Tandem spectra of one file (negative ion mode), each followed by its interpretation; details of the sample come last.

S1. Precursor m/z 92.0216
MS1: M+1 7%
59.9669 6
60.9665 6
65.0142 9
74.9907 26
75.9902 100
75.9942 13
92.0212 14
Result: Unassigned. RT = 1367 s Energy setting: 40.

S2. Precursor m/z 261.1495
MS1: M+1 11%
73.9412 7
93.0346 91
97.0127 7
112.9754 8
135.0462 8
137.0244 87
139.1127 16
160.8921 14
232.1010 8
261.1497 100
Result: Ion C16H21O3-, likely [M-H]- of C16H22O3; structure open. Likely class: Benzene and substituted derivatives. RT = 1344 s Energy setting: 40.
Assigned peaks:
- 93.0346 = C6H5O-
- 137.0244 = C7H5O3-
- 139.1127 = C9H15O-
- 261.1497 = C16H21O3- precursor
Possible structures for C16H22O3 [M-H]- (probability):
- 52% Homosalate, CC1CC(OC(=O)c2ccccc2O)CC(C)(C)C1
- 48% other

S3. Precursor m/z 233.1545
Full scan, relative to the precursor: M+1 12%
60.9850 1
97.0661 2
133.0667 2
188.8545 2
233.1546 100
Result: The ion is C15H21O2-. RT = 1347 s Energy setting: 40.
Assigned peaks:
- 97.0661 = C6H9O-
- 133.0667 = C9H9O-
- 233.1546 = C15H21O2- precursor

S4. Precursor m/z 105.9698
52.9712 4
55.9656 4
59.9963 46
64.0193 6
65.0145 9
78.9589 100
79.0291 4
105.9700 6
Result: The ion is CHNO3P-. Another ion of the same compound would help confirm this. RT = 1168 s Energy setting: 40.
Assigned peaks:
- 78.9589 = O3P- (loss of HCN)
- 105.9700 = CHNO3P- precursor

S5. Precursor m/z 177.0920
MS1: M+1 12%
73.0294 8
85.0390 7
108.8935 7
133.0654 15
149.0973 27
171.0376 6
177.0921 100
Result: Ion C11H13O2-, likely [M-H]- of C11H14O2; structure open. RT = 1362 s Energy setting: 40.
Assigned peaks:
- 73.0294 = C3H5O2-
- 133.0654 = C9H9O- (loss of C2H4O)
- 149.0973 = C10H13O- (loss of CO)
- 177.0921 = C11H13O2- precursor
Possible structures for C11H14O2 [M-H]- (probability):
- 11% 4-tert-Butylbenzoic acid, CC(C)(C)c1ccc(C(=O)O)cc1
- 3% 3-tert-Butyl-2-hydroxybenzaldehyde, CC(C)(C)c1cccc(C=O)c1O
- 86% other

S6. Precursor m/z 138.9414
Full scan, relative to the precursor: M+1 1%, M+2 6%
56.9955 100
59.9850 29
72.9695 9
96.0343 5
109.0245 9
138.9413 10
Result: No confident match or formula. RT = 973 s Energy setting: 40.

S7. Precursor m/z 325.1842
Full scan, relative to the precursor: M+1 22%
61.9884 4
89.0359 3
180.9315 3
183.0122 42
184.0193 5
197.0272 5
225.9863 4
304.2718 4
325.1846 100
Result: The ion is C18H29O3S-. Likely class: Benzene and substituted derivatives. RT = 1205 s Energy setting: 40.
Assigned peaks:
- 183.0122 = C8H7O3S-
- 184.0193 = C8H8O3S-•
- 197.0272 = C9H9O3S-
- 325.1846 = C18H29O3S- precursor

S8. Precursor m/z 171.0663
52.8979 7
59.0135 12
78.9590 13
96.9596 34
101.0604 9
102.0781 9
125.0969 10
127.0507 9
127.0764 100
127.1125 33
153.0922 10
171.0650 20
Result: The ion is C8H11O4-. RT = 931 s Energy setting: 40.
Assigned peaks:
- 59.0135 = C2H3O2-
- 101.0604 = C5H9O2- (loss of C3H2O2)
- 127.0764 = C7H11O2- (loss of CO2)
- 171.0650 = C8H11O4- precursor

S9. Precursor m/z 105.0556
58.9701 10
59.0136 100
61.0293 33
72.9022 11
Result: Ion C4H9O3-, likely [M-H]- of C4H10O3; structure open. Likely class: Organooxygen compounds. RT = 986 s Energy setting: 40.
Assigned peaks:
- 59.0136 = C2H3O2- (loss of C2H6O)
- 61.0293 = C2H5O2- (loss of C2H4O)
Possible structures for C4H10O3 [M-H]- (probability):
- 41% Diethylene glycol, OCCOCCO
- 20% 2-hydroperoxybutan-1-ol, CCC(CO)OO
- 12% 1-Deoxy-threitol, CC(O)C(O)CO
- 27% other

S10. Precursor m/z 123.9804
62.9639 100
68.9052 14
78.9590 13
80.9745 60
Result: Ion CH3NO4P-, likely [M-H]- of CH4NO4P; structure open. Likely class: Organic phosphonic acids and derivatives. RT = 1314 s Energy setting: 40.
Assigned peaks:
- 78.9590 = O3P- (loss of CH3NO)
- 80.9745 = H2O3P- (loss of HNCO)
Possible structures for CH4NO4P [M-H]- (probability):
- 46% carbamoylphosphonic acid, NC(=O)P(=O)(O)O
- 54% other

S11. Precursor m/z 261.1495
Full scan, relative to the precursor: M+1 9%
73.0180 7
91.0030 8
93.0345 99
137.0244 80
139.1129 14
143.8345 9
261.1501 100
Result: Ion C16H21O3-, likely [M-H]- of C16H22O3; structure open. Likely class: Benzene and substituted derivatives. RT = 1381 s Energy setting: 40.
Assigned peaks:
- 93.0345 = C6H5O-
- 137.0244 = C7H5O3-
- 139.1129 = C9H15O-
- 261.1501 = C16H21O3- precursor
Possible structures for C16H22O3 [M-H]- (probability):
- 53% Homosalate, CC1CC(OC(=O)c2ccccc2O)CC(C)(C)C1
- 47% other

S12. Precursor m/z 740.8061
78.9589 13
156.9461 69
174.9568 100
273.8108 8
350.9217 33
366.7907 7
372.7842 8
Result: No confident match or formula. RT = 1060 s Energy setting: 40.

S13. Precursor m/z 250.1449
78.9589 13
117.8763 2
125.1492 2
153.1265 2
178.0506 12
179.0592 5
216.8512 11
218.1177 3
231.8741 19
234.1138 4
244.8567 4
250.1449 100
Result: Unknown. RT = 918 s Energy setting: 40.

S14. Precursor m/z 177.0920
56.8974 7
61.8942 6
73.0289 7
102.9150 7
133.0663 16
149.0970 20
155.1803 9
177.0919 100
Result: Ion C11H13O2-, likely [M-H]- of C11H14O2; structure open. RT = 1484 s Energy setting: 40.
Assigned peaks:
- 73.0289 = C3H5O2-
- 133.0663 = C9H9O- (loss of C2H4O)
- 149.0970 = C10H13O- (loss of CO)
- 177.0919 = C11H13O2- precursor
Possible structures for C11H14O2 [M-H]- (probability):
- 11% 4-tert-Butylbenzoic acid, CC(C)(C)c1ccc(C(=O)O)cc1
- 3% 3-tert-Butyl-2-hydroxybenzaldehyde, CC(C)(C)c1cccc(C=O)c1O
- 86% other

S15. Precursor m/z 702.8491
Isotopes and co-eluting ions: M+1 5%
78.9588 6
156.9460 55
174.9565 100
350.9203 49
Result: No confident match or formula. RT = 1035 s Energy setting: 40.

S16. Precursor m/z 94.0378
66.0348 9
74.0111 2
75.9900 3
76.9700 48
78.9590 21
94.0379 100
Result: Not annotated. RT = 1074 s Energy setting: 40.

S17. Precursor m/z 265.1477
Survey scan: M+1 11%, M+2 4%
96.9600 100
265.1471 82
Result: [M-H]- of C12H26O4S: Dodecyl sulfate, CCCCCCCCCCCCOS(=O)(=O)O, or an isomer much like it. Likely class: Organic sulfuric acids and derivatives. RT = 1519 s Energy setting: 40.
Assigned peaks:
- 96.9600 = HO4S-
- 265.1471 = C12H25O4S- precursor
Possible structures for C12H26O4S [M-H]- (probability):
- 91% Dodecyl sulfate, CCCCCCCCCCCCOS(=O)(=O)O
- 9% other

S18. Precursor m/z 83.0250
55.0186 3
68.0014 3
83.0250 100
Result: Ion C3H3N2O-, likely [M-H]- of C3H4N2O; structure open. RT = 1332 s Energy setting: 40.
Assigned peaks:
- 68.0014 = C2N2O-•
- 83.0250 = C3H3N2O- precursor
Possible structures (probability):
- 7% N-cyanoacetamide, CC(=O)NC#N as [M-H]-
- 3% 2-hydroxyprop-1-ene-1-diazonium, CC(O)=C[N+]#N as [M-H]-
- 3% N-isocyanoacetamide, [C-]#[N+]NC(C)=O as [M-H]-
- 87% other

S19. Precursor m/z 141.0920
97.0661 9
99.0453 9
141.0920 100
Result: Ion C8H13O2-, likely [M-H]- of C8H14O2; structure open. RT = 1274 s Energy setting: 40.
Assigned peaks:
- 97.0661 = C6H9O- (loss of C2H4O)
- 99.0453 = C5H7O2- (loss of C3H6)
- 141.0920 = C8H13O2- precursor

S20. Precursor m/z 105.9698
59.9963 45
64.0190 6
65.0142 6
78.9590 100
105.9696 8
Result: The ion is CHNO3P-. Another ion of the same compound would help confirm this. RT = 1190 s Energy setting: 40.
Assigned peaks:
- 78.9590 = O3P- (loss of HCN)
- 105.9696 = CHNO3P- precursor

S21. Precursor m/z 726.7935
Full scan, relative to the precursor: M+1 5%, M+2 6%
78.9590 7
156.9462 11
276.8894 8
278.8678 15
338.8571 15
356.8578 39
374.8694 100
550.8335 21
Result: No confident match or formula. RT = 1082 s Energy setting: 40.

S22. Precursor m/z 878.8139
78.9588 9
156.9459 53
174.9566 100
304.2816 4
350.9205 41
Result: Unknown. RT = 910 s Energy setting: 40.

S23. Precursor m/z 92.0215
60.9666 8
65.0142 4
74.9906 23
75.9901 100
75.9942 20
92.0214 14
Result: No confident match or formula. RT = 1027 s Energy setting: 40.

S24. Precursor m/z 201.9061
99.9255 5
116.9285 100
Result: Not annotated. RT = 1261 s Energy setting: 40.

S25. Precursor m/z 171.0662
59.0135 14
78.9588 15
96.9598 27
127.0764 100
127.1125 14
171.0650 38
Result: The ion is C8H11O4-. RT = 1085 s Energy setting: 40.
Assigned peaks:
- 59.0135 = C2H3O2-
- 127.0764 = C7H11O2- (loss of CO2)
- 171.0650 = C8H11O4- precursor

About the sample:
Mass spectrometer: Thermo Q Exactive HF-X Orbitrap
Run type: pooled QC
Method: data-dependent MS/MS, negative mode
Sample: chromatography: HILIC; SeQuant ZIC- pHILIC (150 x 2.1mm,5um); material: Brain
Title: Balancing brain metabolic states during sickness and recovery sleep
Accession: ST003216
